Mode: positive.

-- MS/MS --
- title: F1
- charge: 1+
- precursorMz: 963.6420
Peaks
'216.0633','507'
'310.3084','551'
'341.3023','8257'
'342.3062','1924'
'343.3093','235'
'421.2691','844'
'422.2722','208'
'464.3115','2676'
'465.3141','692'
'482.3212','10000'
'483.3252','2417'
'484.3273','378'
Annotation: The ion is C46H97N2O14P2+. (p = 0.95). Elutes at 6.3 min.
Assigned peaks: 341.3023 = C21H41O3+ | 310.3084 = C20H40NO+

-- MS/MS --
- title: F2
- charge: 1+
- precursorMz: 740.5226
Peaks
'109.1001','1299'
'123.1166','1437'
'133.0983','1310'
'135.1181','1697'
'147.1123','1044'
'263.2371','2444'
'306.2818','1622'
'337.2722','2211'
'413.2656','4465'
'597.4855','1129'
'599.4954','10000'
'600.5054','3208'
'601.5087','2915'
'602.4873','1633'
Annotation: PE 36:4, C41H74NO8P, [M+H]+; phosphatidylethanolamine by its class-specific fragments. Only the total of carbons and double bonds is known. Elutes at 9.1 min.
Assigned peaks: 602.4873 = C34H69NO5P+ | 600.5054 = C35H71NO4P+ | 413.2656 = C19H42O7P+ | 337.2722 = C21H37O3+ | 263.2371 = C18H31O+ | 135.1181 = C10H15+ | 123.1166 = C9H15+ | 109.1001 = C8H13+

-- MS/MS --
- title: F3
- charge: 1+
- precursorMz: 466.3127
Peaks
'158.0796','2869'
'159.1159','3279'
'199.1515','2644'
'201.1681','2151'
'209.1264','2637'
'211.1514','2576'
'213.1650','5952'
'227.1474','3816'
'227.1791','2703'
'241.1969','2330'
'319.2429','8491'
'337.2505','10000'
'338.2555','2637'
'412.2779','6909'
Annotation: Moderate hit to glycocholic acid, CC(CCC(=O)NCC(=O)O)C1CCC2C3C(O)CC4CC(O)CCC4(C)C3CC(O)C12C; C26H43NO6 as [M+H]+. The formula is firmer than the structure. The isomer glycohyocholic acid (CC(CCC(=O)NCC(=O)O)C1CCC2C3C(O)C(O)C4CC(O)CCC4(C)C3CCC12C) fits about as well. Elutes at 4.8 min.
Assigned peaks: 337.2505 = C24H33O+ | 319.2429 = C24H31+ | 241.1969 = C18H25+ | 227.1791 = C17H23+ | 213.1650 = C16H21+ | 159.1159 = C12H15+ | 158.0796 = C7H12NO3+

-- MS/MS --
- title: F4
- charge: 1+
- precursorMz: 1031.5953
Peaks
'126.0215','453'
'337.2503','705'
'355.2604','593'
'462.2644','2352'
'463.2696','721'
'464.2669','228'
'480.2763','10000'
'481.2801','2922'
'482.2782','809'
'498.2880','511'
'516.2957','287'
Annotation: The ion is C52H91N2O14S2+. (p = 1.00). Elutes at 4.0 min.
Structure candidates for C26H45NO7S [2M+H]+, most likely first: taurohyocholic acid, CC(CCC(=O)NCCS(=O)(=O)O)C1CCC2C3C(O)C(O)C4CC(O)CCC4(C)C3CCC12C (30%) | not listed (70%)
Assigned peaks: 126.0215 = C2H8NO3S+

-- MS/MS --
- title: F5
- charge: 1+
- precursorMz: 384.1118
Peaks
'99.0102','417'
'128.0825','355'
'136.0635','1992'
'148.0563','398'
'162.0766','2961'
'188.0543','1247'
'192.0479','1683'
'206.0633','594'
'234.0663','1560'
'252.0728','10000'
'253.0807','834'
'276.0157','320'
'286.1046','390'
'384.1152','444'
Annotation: Level 2: S-N6-succinyladenosine | C14H17N5O8 | [M+H]+ | O=C(O)CC(Nc1ncnc2c1ncn2C1OC(CO)C(O)C1O)C(=O)O. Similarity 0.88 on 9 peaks. Elutes at 0.8 min.
Assigned peaks: 384.1152 = precursor | 252.0728 = C9H10N5O4+

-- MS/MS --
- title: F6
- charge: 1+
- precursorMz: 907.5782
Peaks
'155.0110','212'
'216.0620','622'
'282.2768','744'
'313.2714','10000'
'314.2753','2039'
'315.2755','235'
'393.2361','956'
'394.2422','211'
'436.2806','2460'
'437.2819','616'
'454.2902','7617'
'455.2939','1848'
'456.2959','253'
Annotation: The ion is C42H89N2O14P2+. (p = 1.00). Elutes at 5.9 min.
Assigned peaks: 313.2714 = C19H37O3+ | 282.2768 = C18H36NO+ | 216.0620 = C5H15NO6P+

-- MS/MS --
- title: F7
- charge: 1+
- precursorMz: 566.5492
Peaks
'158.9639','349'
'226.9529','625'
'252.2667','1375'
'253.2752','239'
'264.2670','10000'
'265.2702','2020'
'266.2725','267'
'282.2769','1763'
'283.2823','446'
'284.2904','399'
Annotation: [M+H]+ of Cer 18:1;O2/18:0, C36H71NO3 (rule-based lipid annotation). Double-bond positions are not determined. Elutes at 9.9 min.
Assigned peaks: 282.2769 = C18H36NO+ | 264.2670 = C18H34N+ | 252.2667 = C17H34N+

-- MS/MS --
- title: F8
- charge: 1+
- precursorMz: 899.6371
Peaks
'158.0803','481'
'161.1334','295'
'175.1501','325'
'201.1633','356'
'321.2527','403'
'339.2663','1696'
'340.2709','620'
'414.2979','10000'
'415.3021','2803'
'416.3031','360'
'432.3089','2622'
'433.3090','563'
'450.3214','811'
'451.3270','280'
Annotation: The ion is C52H87N2O10+. Likely class: Steroids and steroid derivatives. (p = 1.00). Elutes at 4.5 min.
Structure candidates for C26H43NO5 [2M+H]+, most likely first: Glycoursodeoxycholic acid, CC(CCC(=O)NCC(=O)O)C1CCC2C3C(O)CC4CC(O)CCC4(C)C3CCC12C (30%) | glycodeoxycholic acid, CC(CCC(=O)NCC(=O)O)C1CCC2C3CCC4CC(O)CCC4(C)C3CC(O)C12C (6%) | Glycohyodeoxycholic acid, CC(CCC(=O)NCC(=O)O)C1CCC2C3CC(O)C4CC(O)CCC4(C)C3CCC12C (5%) | not listed (59%)
Assigned peaks: 450.3214 = C26H44NO5+ | 432.3089 = C26H42NO4+ | 414.2979 = C26H40NO3+ | 321.2527 = C19H33N2O2+ | 158.0803 = C7H12NO3+

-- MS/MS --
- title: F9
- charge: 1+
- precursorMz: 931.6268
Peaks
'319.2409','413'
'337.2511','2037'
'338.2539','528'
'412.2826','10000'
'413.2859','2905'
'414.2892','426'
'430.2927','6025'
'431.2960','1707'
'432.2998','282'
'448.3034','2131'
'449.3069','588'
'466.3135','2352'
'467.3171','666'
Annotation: The ion is C52H87N2O12+. (p = 1.00). Elutes at 4.6 min.
Structure candidates for C26H43NO6 [2M+H]+, most likely first: glycocholic acid, CC(CCC(=O)NCC(=O)O)C1CCC2C3C(O)CC4CC(O)CCC4(C)C3CC(O)C12C (30%) | not listed (70%)
Assigned peaks: 430.2927 = C26H40NO4+ | 412.2826 = C26H38NO3+ | 319.2409 = C24H31+

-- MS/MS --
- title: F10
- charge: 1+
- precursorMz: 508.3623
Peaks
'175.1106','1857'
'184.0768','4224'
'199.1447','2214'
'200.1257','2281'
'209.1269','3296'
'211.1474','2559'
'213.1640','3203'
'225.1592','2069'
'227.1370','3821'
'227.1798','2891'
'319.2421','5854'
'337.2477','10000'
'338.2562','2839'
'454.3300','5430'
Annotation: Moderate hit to Val-CA, CC(C)C(NC(=O)CCC(C)C1CCC2C3C(O)CC4CC(O)CCC4(C)C3CC(O)C12C)C(=O)O; C29H49NO6 as [M+H]+. The formula is firmer than the structure. Elutes at 5.3 min.
Assigned peaks: 454.3300 = C29H44NO3+ (loss of 3 H2O) | 338.2562 = C16H36NO6+ | 227.1798 = C17H23+ | 213.1640 = C16H21+ | 211.1474 = C16H19+ | 200.1257 = C10H18NO3+

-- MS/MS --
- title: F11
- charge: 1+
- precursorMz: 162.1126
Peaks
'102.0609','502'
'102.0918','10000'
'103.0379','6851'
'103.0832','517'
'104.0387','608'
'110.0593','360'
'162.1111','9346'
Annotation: The ion is C7H16NO3+. Likely class: Organonitrogen compounds. (p = 1.00). Elutes at 0.3 min.
Assigned peaks: 162.1111 = precursor | 103.0379 = C4H7O3+ (loss of C3H9N) | 102.0918 = C5H12NO+ (loss of C2H4O2)

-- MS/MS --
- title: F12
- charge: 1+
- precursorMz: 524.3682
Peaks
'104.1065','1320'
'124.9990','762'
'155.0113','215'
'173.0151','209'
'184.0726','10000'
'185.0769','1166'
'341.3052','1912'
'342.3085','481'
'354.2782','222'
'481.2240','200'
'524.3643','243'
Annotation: Lipid: LPC 18:0 (C26H54NO7P, [M+H]+). Elutes at 7.0 min.
Assigned peaks: 524.3643 = precursor | 341.3052 = C21H41O3+ | 124.9990 = C2H6O4P+ | 104.1065 = C5H14NO+

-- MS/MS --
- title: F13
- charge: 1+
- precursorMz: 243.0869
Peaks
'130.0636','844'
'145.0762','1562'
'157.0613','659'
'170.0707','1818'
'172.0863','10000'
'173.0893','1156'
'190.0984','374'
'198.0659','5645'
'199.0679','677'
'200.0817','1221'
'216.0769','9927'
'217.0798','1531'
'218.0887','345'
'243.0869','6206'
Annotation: Neutral formula C12H10N4O2 ([M+H]+); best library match lumichrome, SMILES Cc1cc2nc3[nH]c(=O)[nH]c(=O)c3nc2cc1C. Elutes at 3.4 min.
Assigned peaks: 243.0869 = precursor | 216.0769 = C11H10N3O2+ (loss of HCN) | 200.0817 = C11H10N3O+ (loss of HNCO) | 198.0659 = C11H8N3O+ (loss of CH3NO) | 172.0863 = C10H10N3+ (loss of C2HNO2) | 170.0707 = C10H8N3+ (loss of C2H3NO2) | 145.0762 = C9H9N2+ (loss of C3H2N2O2) | 130.0636 = C9H8N+

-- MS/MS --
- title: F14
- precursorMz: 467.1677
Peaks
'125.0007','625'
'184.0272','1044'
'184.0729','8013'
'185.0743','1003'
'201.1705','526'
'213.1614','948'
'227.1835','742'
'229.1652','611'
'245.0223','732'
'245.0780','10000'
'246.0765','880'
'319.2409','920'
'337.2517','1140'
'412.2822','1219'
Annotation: No annotation. Elutes at 4.9 min.

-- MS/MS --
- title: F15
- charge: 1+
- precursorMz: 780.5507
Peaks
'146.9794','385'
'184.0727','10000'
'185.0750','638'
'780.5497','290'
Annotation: Likely formula C44H78NO8P ([M+H]+, ion C44H79NO8P+). (p = 0.97). Elutes at 8.9 min.

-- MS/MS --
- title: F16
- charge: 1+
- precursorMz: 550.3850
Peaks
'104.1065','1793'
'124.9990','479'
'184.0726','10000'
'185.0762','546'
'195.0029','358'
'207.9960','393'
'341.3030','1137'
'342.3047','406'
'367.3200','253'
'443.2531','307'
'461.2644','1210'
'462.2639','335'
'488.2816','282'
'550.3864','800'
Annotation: Fragments are those of a lysophosphatidylcholine. Mass fits LPC 20:1, C28H56NO7P, as [M+H]+. Elutes at 6.5 min.
Assigned peaks: 550.3864 = precursor | 341.3030 = C21H41O3+ | 124.9990 = C2H6O4P+ | 104.1065 = C5H14NO+

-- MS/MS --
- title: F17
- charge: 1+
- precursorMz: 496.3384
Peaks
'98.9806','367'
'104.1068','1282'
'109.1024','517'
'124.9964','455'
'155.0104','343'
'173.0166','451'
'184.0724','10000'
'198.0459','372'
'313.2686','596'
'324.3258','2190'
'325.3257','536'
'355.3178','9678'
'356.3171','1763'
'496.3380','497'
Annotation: The ion is C24H51NO7P+. (p = 1.00). Elutes at 6.6 min.
Assigned peaks: 496.3380 = precursor | 356.3171 = C21H42NO3+ | 355.3178 = C22H43O3+ | 324.3258 = C21H42NO+ | 109.1024 = C8H13+ | 104.1068 = C5H14NO+

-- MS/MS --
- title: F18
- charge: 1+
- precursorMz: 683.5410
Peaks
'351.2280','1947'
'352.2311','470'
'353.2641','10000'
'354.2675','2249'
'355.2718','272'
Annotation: The ion is C38H76NaO8+. (p = 0.95). Elutes at 7.2 min.

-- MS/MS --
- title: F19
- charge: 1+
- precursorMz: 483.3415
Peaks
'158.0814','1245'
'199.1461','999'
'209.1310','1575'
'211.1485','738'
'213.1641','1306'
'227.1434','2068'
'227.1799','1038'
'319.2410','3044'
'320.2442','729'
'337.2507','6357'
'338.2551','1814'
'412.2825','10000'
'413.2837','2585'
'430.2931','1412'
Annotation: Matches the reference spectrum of glycocholic acid. Formula C26H43NO6, ion [M+NH4]+, structure CC(CCC(=O)NCC(=O)O)C1CCC2C3C(O)CC4CC(O)CCC4(C)C3CC(O)C12C. Elutes at 4.6 min.
Assigned peaks: 430.2931 = C26H40NO4+ (loss of 2 H2O + NH3) | 412.2825 = C26H38NO3+ (loss of H9NO3) | 319.2410 = C24H31+ | 227.1799 = C17H23+ | 227.1434 = C16H19O+ | 213.1641 = C16H21+ | 211.1485 = C16H19+ | 209.1310 = C16H17+ | 199.1461 = C15H19+ | 158.0814 = C7H12NO3+

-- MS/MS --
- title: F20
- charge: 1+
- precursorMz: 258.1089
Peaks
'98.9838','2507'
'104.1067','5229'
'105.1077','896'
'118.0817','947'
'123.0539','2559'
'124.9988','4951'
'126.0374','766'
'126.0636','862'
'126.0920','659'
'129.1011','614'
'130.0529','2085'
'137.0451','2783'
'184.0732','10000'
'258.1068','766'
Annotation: The ion is C8H21NO6P+. Likely class: Glycerophospholipids. (p = 1.00). Elutes at 0.4 min.
Assigned peaks: 258.1068 = precursor | 126.0920 = C7H12NO+ | 124.9988 = C2H6O4P+ | 104.1067 = C5H14NO+ | 98.9838 = H4O4P+

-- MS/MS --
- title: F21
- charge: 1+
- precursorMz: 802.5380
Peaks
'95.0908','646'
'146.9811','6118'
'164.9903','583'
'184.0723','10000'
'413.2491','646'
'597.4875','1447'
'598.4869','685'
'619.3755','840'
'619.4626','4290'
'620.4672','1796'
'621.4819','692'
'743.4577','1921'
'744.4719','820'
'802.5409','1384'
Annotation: The ion is C44H78NNaO8P+. Likely class: Glycerophospholipids. (p = 0.94). Elutes at 9.5 min.
Assigned peaks: 802.5409 = precursor | 743.4577 = C41H69NaO8P+ (loss of C3H9N) | 146.9811 = C2H5NaO4P+

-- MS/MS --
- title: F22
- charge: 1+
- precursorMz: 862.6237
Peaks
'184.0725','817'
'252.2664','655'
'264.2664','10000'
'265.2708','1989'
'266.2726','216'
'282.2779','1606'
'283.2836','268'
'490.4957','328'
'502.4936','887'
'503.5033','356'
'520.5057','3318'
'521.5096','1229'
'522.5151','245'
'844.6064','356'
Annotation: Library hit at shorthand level: Hex2Cer 18:1;O2/16:0 | C46H87NO13 | [M+H]+. Double-bond positions are not determined. Elutes at 8.3 min.
Assigned peaks: 520.5057 = C34H66NO2+ | 490.4957 = C33H64NO+ | 282.2779 = C18H36NO+ | 264.2664 = C18H34N+ | 252.2664 = C17H34N+

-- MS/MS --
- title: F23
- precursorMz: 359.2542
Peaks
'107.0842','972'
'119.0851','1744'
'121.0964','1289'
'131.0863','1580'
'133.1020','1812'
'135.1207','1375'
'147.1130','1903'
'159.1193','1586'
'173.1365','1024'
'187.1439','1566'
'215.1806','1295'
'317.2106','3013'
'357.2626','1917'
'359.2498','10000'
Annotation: Unassigned. Elutes at 7.5 min.

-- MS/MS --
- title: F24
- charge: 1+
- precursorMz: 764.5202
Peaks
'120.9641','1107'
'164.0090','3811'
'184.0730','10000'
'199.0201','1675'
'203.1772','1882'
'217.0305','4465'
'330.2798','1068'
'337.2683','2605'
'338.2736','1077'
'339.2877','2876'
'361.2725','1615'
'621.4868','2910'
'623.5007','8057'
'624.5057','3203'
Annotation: The ion is C43H75NO8P+. (p = 0.92). Elutes at 8.9 min.
Assigned peaks: 623.5007 = C41H67O4+ | 361.2725 = C23H37O3+ | 339.2877 = C21H39O3+ | 330.2798 = C22H36NO+ | 203.1772 = C15H23+ | 164.0090 = C4H7NO4P+

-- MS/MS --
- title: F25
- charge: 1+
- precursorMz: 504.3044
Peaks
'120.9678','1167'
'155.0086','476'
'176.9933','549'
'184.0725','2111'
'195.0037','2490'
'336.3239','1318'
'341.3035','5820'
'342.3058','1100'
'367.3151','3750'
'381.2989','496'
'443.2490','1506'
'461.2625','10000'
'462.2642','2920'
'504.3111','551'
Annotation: [M+Na]+ of C23H48NO7P. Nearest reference: LPE 18:0; the fit is partial. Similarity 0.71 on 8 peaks. Elutes at 6.5 min.
Assigned peaks: 461.2625 = C21H43NaO7P+ (loss of C2H5N) | 443.2490 = C21H41NaO6P+ (loss of C2H7NO) | 341.3035 = C21H41O3+ | 120.9678 = C2H2O4P+

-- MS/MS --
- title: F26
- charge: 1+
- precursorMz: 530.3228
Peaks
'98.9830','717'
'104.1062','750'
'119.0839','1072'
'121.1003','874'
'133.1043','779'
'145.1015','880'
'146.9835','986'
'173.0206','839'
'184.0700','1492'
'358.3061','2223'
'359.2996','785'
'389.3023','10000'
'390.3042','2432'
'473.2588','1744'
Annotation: The ion is C27H49NO7P+. (p = 1.00). Elutes at 6.1 min.
Assigned peaks: 389.3023 = C25H41O3+ | 173.0206 = C3H10O6P+ | 146.9835 = C4H4O4P+ | 145.1015 = C11H13+ | 121.1003 = C9H13+ | 119.0839 = C9H11+ | 104.1062 = C5H14NO+ | 98.9830 = H4O4P+

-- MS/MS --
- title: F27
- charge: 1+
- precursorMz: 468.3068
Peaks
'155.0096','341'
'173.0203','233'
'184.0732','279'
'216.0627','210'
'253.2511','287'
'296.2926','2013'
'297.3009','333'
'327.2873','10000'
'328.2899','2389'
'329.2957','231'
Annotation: Lipid: LPE 17:0 (C22H46NO7P, [M+H]+). Branching and the place of the chain on the backbone are not determined. Elutes at 6.1 min.
Assigned peaks: 327.2873 = C20H39O3+ | 296.2926 = C19H38NO+

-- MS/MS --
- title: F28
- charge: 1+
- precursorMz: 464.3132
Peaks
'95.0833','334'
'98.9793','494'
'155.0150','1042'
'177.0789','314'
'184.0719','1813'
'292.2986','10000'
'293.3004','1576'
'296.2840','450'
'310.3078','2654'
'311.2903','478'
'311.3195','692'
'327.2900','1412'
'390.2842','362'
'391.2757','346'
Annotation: Likely formula C23H46NO6P ([M+H]+, ion C23H47NO6P+). (p = 0.94). Elutes at 6.2 min.
Structure candidates for C23H46NO6P [M+H]+, most likely first: CCCCCC=CCC=CCCCCCCCCNCCOP(=O)(O)OCC(O)CO (in silico) (14%) | not listed (86%)
Assigned peaks: 327.2900 = C20H39O3+ | 311.2903 = C20H39O2+ | 310.3078 = C20H40NO+ | 292.2986 = C20H38N+

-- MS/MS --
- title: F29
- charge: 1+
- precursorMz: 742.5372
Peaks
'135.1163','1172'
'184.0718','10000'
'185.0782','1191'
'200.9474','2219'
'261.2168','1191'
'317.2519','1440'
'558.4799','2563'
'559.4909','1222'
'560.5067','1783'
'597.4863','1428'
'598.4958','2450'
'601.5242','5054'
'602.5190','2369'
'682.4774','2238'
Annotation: The ion is C41H77NO8P+. (p = 0.98). Elutes at 8.5 min.
Assigned peaks: 682.4774 = C38H69NO7P+ (loss of C3H8O) | 135.1163 = C10H15+

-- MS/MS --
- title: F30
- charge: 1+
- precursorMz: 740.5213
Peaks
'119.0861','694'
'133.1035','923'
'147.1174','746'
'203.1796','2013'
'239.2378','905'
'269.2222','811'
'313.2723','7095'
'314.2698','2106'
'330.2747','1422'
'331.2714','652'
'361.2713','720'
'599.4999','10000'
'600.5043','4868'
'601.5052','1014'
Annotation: The ion is C41H75NO8P+. (p = 1.00). Elutes at 9.8 min.
Assigned peaks: 599.4999 = C39H67O4+ | 361.2713 = C23H37O3+ | 314.2698 = C18H36NO3+ | 313.2723 = C19H37O3+ | 239.2378 = C16H31O+ | 203.1796 = C15H23+ | 147.1174 = C11H15+ | 119.0861 = C9H11+

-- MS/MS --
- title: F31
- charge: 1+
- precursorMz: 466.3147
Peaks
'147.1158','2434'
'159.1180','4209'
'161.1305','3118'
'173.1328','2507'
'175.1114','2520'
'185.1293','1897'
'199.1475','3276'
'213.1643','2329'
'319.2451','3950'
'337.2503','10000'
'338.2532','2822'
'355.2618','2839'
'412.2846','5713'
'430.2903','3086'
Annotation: [M+H]+ of C26H43NO6. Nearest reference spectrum glycohyocholic acid, CC(CCC(=O)NCC(=O)O)C1CCC2C3C(O)C(O)C4CC(O)CCC4(C)C3CCC12C; the fit is partial, so an isomer is as likely. Elutes at 4.3 min.
Assigned peaks: 430.2903 = C26H40NO4+ (loss of 2 H2O) | 412.2846 = C26H38NO3+ (loss of 3 H2O) | 355.2618 = C24H35O2+ | 337.2503 = C24H33O+ | 319.2451 = C17H35O5+ | 213.1643 = C16H21+ | 199.1475 = C15H19+ | 175.1114 = C12H15O+ | 173.1328 = C13H17+ | 161.1305 = C12H17+ | 159.1180 = C12H15+ | 147.1158 = C11H15+

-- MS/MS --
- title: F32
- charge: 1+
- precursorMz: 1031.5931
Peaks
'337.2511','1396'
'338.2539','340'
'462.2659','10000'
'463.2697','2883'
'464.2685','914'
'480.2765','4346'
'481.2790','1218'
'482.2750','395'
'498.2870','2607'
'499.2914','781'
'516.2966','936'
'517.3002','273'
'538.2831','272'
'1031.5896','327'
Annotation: The ion is C52H91N2O14S2+. (p = 1.00). Elutes at 4.3 min.
Structure candidates for C26H45NO7S [2M+H]+, most likely first: Taurocholic acid, CC(CCC(=O)NCCS(=O)(=O)O)C1CCC2C3C(O)CC4CC(O)CCC4(C)C3CC(O)C12C (30%) | CC1CC(O)CC2CC(O)C3C(CC(O)C4(C)C(C(C)CCC(=O)NCCS(=O)(=O)O)CCC34)C12 (3%) | not listed (67%)

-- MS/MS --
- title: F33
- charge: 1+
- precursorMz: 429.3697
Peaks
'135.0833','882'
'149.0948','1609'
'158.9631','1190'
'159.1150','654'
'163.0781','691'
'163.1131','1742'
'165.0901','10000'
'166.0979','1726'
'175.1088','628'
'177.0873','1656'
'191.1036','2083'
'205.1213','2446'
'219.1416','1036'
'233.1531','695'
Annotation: The ion is C29H49O2+. (p = 0.97). Elutes at 8.9 min.
Structure candidates for C29H48O2 [M+H]+, most likely first: Cc1c(C)c2c(c(C)c1O)CCC(C)(C=CCC(C)CCCC(C)CCCC(C)C)O2 (30%) | C=C(C)C(CCC(C)CCCC(C)C)CCC1(C)CCc2c(C)c(O)c(C)c(C)c2O1 (5%) | CC(=CCC1=C(C)C(=O)C(C)=C(C)C1=O)CCCC(C)CCCC(C)CCCC(C)C (4%) | not listed (61%)
Assigned peaks: 233.1531 = C15H21O2+ | 205.1213 = C13H17O2+ | 165.0901 = C10H13O2+ | 163.1131 = C11H15O+ | 159.1150 = C12H15+ | 149.0948 = C10H13O+

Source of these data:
Source given for the study: animalia
Acquired on: maXis
Preparation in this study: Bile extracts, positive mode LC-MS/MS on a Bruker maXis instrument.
Material: gallbladder
Method: positive mode LC-MS/MS, maXis
Title: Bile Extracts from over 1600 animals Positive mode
